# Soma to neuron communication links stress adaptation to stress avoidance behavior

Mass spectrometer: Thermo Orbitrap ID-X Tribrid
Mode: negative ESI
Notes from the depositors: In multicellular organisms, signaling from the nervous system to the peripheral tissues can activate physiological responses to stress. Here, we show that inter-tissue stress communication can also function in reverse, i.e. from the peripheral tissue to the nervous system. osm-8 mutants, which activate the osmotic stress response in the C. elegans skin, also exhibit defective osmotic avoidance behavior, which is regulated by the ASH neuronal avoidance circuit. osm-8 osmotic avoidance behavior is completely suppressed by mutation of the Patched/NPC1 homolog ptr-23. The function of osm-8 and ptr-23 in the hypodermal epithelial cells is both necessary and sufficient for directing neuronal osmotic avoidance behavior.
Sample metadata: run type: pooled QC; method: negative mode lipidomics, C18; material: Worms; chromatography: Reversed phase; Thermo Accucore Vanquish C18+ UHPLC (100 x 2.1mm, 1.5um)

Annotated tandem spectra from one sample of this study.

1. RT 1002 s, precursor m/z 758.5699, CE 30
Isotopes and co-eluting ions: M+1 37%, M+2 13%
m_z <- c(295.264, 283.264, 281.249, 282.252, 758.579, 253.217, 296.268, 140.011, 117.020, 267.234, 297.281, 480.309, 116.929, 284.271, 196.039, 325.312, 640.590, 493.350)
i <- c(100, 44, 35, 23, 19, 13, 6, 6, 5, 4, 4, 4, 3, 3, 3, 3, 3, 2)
ann <- c("C19H35O2-", "C18H35O2-", "C18H33O2-", NA, "C42H81NO8P- precursor", "C16H29O2-", NA, "C2H7NO4P-", "C4H5O4-", "C17H31O2-", "C19H37O2-", NA, NA, NA, NA, NA, NA, NA)
Fragments are those of a phosphatidylethanolamine. Mass fits PE 18:0_19:1, C42H82NO8P, as [M-H]-. Chain lengths come from the fragments; sn-positions and double-bond positions are open.

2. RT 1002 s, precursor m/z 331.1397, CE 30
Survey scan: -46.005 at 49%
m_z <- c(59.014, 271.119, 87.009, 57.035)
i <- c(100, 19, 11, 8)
ann <- c("C2H3O2-", "C13H19O6- (loss of C2H4O2)", "C3H3O3-", "C3H5O-")
Composition C15H23O8-; not identified further. (p = 0.99)

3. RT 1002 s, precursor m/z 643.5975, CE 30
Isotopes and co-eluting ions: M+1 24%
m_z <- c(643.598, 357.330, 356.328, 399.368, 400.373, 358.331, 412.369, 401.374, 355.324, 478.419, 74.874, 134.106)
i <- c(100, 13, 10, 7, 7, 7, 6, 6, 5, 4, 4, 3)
Unassigned.

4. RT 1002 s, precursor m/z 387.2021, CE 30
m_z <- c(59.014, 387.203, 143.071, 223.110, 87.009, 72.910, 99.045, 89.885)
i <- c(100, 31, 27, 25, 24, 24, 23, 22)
ann <- c("C2H3O2-", "C19H31O8- precursor", "C7H11O3-", NA, "C3H3O3-", NA, "C5H7O2-", NA)
Composition C19H31O8-; not identified further. (p = 0.99)

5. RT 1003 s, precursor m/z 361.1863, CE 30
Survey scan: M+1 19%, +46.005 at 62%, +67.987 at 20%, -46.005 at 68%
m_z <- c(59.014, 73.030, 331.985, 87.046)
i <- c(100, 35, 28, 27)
ann <- c("C2H3O2-", "C3H5O2-", NA, "C4H7O2-")
Composition C17H29O8-; not identified further. (p = 1.00)

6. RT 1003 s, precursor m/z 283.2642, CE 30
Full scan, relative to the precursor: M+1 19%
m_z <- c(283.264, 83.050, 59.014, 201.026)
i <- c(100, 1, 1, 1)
ann <- c("C18H35O2- precursor", "C5H7O-", "C2H3O2-", NA)
Composition C18H35O2-; not identified further. (p = 0.97)

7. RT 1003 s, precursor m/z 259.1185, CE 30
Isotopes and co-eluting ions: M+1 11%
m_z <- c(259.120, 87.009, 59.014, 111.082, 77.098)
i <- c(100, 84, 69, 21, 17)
ann <- c("C12H19O6- precursor", "C3H3O3- (loss of C9H16O3)", "C2H3O2-", "C7H11O- (loss of C5H8O5)", NA)
Composition C12H19O6-; not identified further. (p = 0.98).
Candidates for C12H20O6 [M-H]-, with the chance of each: 0.09 8-[(2S,4S)-2,4-dihydroxy-3-oxooxolan-2-yl]octanoic acid, O=C(O)CCCCCCCC1(O)OCC(O)C1=O; 0.05 CC(=O)OCCCC(O)CC1CC(O)CC(=O)O1; 0.86 not listed

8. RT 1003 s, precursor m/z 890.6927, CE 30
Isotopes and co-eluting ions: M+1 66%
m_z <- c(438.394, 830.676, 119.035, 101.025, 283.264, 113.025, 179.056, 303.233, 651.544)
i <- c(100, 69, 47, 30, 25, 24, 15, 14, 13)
ann <- c("C27H52NO3-", NA, "C4H7O4-", "C4H5O3-", "C18H35O2-", "C5H5O3-", "C6H11O6-", "C20H31O2-", "C39H73NO6-•")
Ion C49H96NO12-, likely [M+CH3COO]- of C47H93NO10; structure open. (p = 0.96)

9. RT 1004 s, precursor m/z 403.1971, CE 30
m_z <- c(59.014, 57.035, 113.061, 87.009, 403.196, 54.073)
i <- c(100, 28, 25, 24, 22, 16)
ann <- c("C2H3O2-", "C3H5O-", "C6H9O2-", "C3H3O3-", "C19H31O9- precursor", NA)
Composition C19H31O9-; not identified further. (p = 0.96)

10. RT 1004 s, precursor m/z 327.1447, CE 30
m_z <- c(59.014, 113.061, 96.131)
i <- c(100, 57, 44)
ann <- c("C2H3O2-", "C6H9O2-", NA)
Composition C16H23O7-; not identified further. (p = 0.91)

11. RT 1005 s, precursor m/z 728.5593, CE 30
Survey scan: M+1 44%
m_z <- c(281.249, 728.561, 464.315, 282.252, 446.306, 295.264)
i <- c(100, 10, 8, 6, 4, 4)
ann <- c("C18H33O2-", "C41H79NO7P- precursor", "C23H47NO6P-", NA, NA, NA)
Ion C41H79NO7P-, likely [M-H]- of C41H80NO7P; structure open. (p = 0.99)

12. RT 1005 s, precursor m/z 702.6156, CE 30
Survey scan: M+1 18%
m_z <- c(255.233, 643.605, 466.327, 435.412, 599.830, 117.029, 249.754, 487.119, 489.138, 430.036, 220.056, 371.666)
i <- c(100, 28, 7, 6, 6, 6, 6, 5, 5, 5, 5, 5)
Not annotated.

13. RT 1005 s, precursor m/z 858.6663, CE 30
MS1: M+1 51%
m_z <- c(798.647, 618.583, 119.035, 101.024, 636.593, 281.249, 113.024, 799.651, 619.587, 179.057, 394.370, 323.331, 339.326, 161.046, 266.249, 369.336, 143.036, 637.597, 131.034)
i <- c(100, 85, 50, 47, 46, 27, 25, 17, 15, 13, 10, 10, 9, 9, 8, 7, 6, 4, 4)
ann <- c("C46H88NO9- (loss of C2H4O2)", "C40H76NO3-", "C4H7O4-", "C4H5O3-", "C40H78NO4-", "C18H33O2-", "C5H5O3-", NA, NA, "C6H11O6-", "C25H48NO2-", "C22H43O-", "C22H43O2-", "C6H9O5-", "C17H32NO-", NA, "C6H7O4-", NA, "C5H7O4-")
Ion C48H92NO11-, likely [M+CH3COO]- of C46H89NO9; structure open. Likely class: Fatty Acyls. (p = 0.99)

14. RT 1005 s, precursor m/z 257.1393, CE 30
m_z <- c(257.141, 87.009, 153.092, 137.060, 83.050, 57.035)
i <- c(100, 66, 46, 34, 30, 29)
ann <- c("C13H21O5- precursor", "C3H3O3- (loss of C10H18O2)", "C9H13O2- (loss of C4H8O3)", "C8H9O2- (loss of C5H12O3)", "C5H7O- (loss of C8H14O4)", "C3H5O-")
Composition C13H21O5-; not identified further. (p = 0.96)

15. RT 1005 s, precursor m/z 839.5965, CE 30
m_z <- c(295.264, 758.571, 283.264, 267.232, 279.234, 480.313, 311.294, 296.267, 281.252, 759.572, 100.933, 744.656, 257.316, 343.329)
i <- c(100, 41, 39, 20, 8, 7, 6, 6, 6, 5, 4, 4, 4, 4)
No confident match or formula.

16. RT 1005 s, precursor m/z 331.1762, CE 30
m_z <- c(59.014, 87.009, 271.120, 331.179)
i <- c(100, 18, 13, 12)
ann <- c("C2H3O2-", "C3H3O3-", NA, "C16H27O7- precursor")
Composition C16H27O7-; not identified further. (p = 0.98)

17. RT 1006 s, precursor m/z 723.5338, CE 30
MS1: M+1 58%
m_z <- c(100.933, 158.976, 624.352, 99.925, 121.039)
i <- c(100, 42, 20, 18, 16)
Unknown.

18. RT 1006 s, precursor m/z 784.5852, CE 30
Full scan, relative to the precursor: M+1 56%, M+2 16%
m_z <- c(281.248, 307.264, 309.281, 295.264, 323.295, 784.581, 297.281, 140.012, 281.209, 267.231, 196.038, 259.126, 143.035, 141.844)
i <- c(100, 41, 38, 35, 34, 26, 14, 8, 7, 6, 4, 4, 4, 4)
ann <- c("C18H33O2-", "C20H35O2-", "C20H37O2-", "C19H35O2-", "C21H39O2-", "C44H83NO8P- precursor", NA, "C2H7NO4P-", NA, NA, "C5H11NO5P-", NA, NA, NA)
Lipid: PE 39:2 (C44H84NO8P, [M-H]-).

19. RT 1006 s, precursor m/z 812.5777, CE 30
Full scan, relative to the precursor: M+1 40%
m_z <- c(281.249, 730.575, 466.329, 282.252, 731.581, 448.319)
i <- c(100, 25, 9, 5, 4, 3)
Unassigned.

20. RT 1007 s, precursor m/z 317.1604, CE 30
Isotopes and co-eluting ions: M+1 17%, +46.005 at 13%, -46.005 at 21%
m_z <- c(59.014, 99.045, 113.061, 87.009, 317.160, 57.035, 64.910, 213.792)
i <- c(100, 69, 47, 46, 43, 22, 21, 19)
ann <- c("C2H3O2-", "C5H7O2-", "C6H9O2-", "C3H3O3-", "C15H25O7- precursor", "C3H5O-", NA, NA)
Composition C15H25O7-; not identified further. (p = 0.92)

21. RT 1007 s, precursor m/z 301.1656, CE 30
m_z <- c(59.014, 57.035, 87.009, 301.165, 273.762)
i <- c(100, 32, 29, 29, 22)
ann <- c("C2H3O2-", "C3H5O-", "C3H3O3-", "C15H25O6- precursor", NA)
Composition C15H25O6-; not identified further. (p = 0.98)

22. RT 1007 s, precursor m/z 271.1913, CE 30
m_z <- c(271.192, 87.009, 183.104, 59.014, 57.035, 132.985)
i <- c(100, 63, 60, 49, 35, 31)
ann <- c("C15H27O4- precursor", "C3H3O3- (loss of C12H24O)", NA, "C2H3O2-", "C3H5O-", NA)
Composition C15H27O4-; not identified further. (p = 0.97)
